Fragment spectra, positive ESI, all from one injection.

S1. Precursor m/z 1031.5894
177.0859 45
337.2564 46 C21H37OS+
355.2596 50 C19H35N2O4+
397.2187 46
462.2692 394
463.2708 137
478.2606 48
480.2767 999
481.2784 462
482.2837 115
498.2875 299
499.2877 84
511.3411 47
514.2797 59
516.2985 473
517.3010 96
596.8404 51
1031.5936 81 C52H91N2O14S2+ (precursor)
ID: The ion is C52H91N2O14S2+. Likely class: Steroids and steroid derivatives. Confidence 1.00. tR 4.3 min.
Possible structures for C26H45NO7S [2M+H]+ (probability): taurohyocholic acid, CC(CCC(=O)NCCS(=O)(=O)O)C1CCC2C3C(O)C(O)C4CC(O)CCC4(C)C3CCC12C, p=0.30; something else, p=0.70

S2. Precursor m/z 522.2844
106.0608 93
129.1035 94
144.0923 96
148.0043 999 C2H7NNaO3S+
149.9994 175
161.1179 97 C8H17O3+
166.0219 97
204.8052 97
210.1422 93
269.1400 93
361.2464 130
395.2578 97 C21H40NaO3S+ (loss of C5H5NO3)
486.2647 440
487.2672 273
488.2605 143
502.2561 167
504.2775 243 C26H43NNaO5S+ (loss of H2O)
520.3024 155
ID: The ion is C26H45NNaO6S+. Likely class: Steroids and steroid derivatives. Confidence 1.00. tR 4.9 min.
Possible structures for C26H45NO6S [M+Na]+ (probability): Taurodeoxycholic acid, CC(CCC(=O)NCCS(=O)(=O)O)C1CCC2C3CCC4CC(O)CCC4(C)C3CC(O)C12C, p=0.23; Taurochenodeoxycholic acid, CC(CCC(=O)NCCS(=O)(=O)O)C1CCC2C3C(O)CC4CC(O)CCC4(C)C3CCC12C, p=0.04; something else, p=0.73

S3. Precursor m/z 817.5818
135.1153 59
159.1167 61 C12H15+
185.1324 58 C14H17+
207.1390 51
227.1776 46
255.2111 70 C19H27+
261.1841 62 C17H25O2+
273.1847 50 C18H25O2+
337.2509 120
338.2566 49
353.2522 50 C17H37O7+
355.2636 999 C24H35O2+
356.2678 280
357.2675 49
373.2743 964 C24H37O3+
374.2757 294
374.3247 55
391.2837 206 C24H39O4+
ID: The ion is C48H81O10+. Confidence 1.00. tR 5.1 min.
Possible structures for C24H40O5 [2M+H]+ (probability): cholic acid, CC(CCC(=O)O)C1CCC2C3C(O)CC4CC(O)CCC4(C)C3CC(O)C12C, p=0.30; something else, p=0.70

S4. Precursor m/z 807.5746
357.2796 28
415.2817 999 C24H40NaO4+
416.2860 284
417.2866 69
433.2927 172 C24H42NaO5+
434.2959 41
807.5736 29 C48H80NaO8+ (precursor)
ID: The ion is C48H80NaO8+. Likely class: Steroids and steroid derivatives. Confidence 0.97. tR 6.4 min.

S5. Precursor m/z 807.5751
357.2920 29
413.2688 23
415.2814 999 C24H40NaO4+
416.2864 278
417.2884 49
433.2920 144 C24H42NaO5+
434.2942 57
516.3118 21
ID: The ion is C48H80NaO8+. Confidence 0.97. tR 6.4 min.

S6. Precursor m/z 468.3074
85.0868 67
95.0838 88
97.1032 89
98.9849 54 H4O4P+
111.1168 58 C8H15+
155.0096 164 C3H8O5P+
184.0681 53
193.0340 59
271.2591 80
289.8570 52
292.2958 71
293.3033 138
294.2996 59
296.2946 133 C19H38NO+ (loss of C3H9O6P)
327.2888 999 C20H39O3+ (loss of C2H8NO4P)
328.2904 208
328.3408 52
329.2925 78
ID: The ion is C22H47NO7P+. Confidence 0.99. tR 7.1 min.

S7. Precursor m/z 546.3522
120.9656 132
146.9817 460 C2H5NaO4P+
161.9929 119 C2H6NNaO4P+
176.9942 174
184.0719 522
195.0023 315 C3H9NaO6P+
207.9979 373 C3H8NNaO6P+
285.2940 117
341.3037 645 C21H41O3+
342.3067 312
381.2961 172 C21H42NaO4+ (loss of C5H12NO3P)
443.2536 182 C21H41NaO6P+ (loss of C5H13NO)
461.2639 999 C21H43NaO7P+ (loss of C5H11N)
462.2609 185 C20H42NNaO7P+ (loss of C6H12)
477.2259 132
487.2797 574 C23H45NaO7P+ (loss of C3H9N)
488.2798 181
495.2392 116
ID: The ion is C26H54NNaO7P+. Likely class: Glycerophospholipids. Confidence 0.99. tR 7.3 min.

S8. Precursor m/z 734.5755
226.0746 125
264.2686 251 C18H34N+
266.2616 161
272.2597 116 C16H34NO2+
282.2756 590
283.2879 242
300.2867 140
300.3228 114
314.2646 204
318.3080 161
519.4959 123
536.5001 203
537.5120 109
554.5117 999 C34H68NO4+ (loss of C6H12O6)
555.5174 280
572.5190 639 C38H68O3+•
573.5219 287
574.5256 180
ID: Likely formula C40H79NO10 ([M+H]+, ion C40H80NO10+). Confidence 0.95. tR 10.2 min.

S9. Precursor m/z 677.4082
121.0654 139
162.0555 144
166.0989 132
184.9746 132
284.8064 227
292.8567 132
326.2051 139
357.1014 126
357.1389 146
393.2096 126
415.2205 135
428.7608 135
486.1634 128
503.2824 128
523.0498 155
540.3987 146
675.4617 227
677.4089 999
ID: Unassigned. tR 12.4 min.

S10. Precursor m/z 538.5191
98.9434 67
105.0682 69
170.9716 61
256.2580 89
264.2676 999 C18H34N+
265.1869 62
265.2714 265
282.1882 69
282.2801 247 C18H36NO+
283.2783 97
337.8240 61
371.1505 83
413.2863 59
450.2457 62
453.7831 65
471.3753 63
477.1935 60
536.3442 63
ID: Fragments are those of a ceramide. Mass fits Cer 18:1;O2/16:0, C34H67NO3, as [M+H]+. Double-bond positions are not determined. tR 12.7 min.

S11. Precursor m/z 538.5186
95.0819 27
107.0869 27
127.9520 28
252.2690 159 C17H34N+
253.2715 27
256.2626 61 C16H34NO+
263.9897 29
264.2682 999 C18H34N+
265.2721 244
266.2749 31
282.2790 196 C18H36NO+
283.2762 38
311.2935 26
357.1954 27
426.8080 34
427.8051 29
516.3568 27
520.5116 49
ID: Lipid: Cer 18:1;O2/16:0 (C34H67NO3, [M+H]+). tR 12.7 min.

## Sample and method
Source: Mus musculus
Instrument: maXis
Sample: material: duodenum tissue; extract: methanol-water (7:3); genotype: specific pathogen free; method: C18 reverse phase, ESI positive, maXis impact HD
Study: GF vs. SPF Mouse Duodenum
Keywords: duodenum, bile acid, mice
